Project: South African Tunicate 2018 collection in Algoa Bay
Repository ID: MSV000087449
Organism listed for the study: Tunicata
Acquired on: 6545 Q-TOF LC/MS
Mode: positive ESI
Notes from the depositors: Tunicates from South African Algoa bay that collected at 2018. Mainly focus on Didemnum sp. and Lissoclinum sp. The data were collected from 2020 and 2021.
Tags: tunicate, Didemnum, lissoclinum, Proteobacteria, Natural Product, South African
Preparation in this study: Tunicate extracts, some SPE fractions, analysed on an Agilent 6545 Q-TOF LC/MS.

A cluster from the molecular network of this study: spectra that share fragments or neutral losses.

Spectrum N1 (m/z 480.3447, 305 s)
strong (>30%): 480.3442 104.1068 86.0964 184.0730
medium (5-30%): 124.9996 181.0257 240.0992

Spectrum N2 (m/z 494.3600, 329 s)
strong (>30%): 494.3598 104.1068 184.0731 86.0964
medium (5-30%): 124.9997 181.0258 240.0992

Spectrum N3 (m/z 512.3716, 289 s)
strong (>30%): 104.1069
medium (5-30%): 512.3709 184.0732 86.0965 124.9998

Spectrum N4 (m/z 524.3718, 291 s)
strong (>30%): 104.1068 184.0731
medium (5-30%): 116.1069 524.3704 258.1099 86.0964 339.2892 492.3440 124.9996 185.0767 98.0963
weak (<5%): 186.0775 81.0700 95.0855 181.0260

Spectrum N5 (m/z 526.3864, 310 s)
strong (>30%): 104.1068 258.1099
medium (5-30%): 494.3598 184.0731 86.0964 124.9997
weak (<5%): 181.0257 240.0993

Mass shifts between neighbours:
N2 - N1: 14.0153 (+CH2)
N3 - N2: 18.0117 (+H2O)
N5 - N2: 32.0264 (+CH4O)
N5 - N4: 2.0145 (+H2)

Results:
N2: [M+H]+ of LPC O-17:1, C25H52NO6P.
N1: Ion formula C24H51NO6P+; adduct and structure open.
N3: Ion formula C25H55NO7P+; adduct and structure open. Likely class: Glycerophospholipids.
N5: C26H57NO7P+; most likely C26H56NO7P as [M+H]+. No structure assigned.
N4: LPC 18:0, C26H54NO7P, [M+H]+; lysophosphatidylcholine by its class-specific fragments.
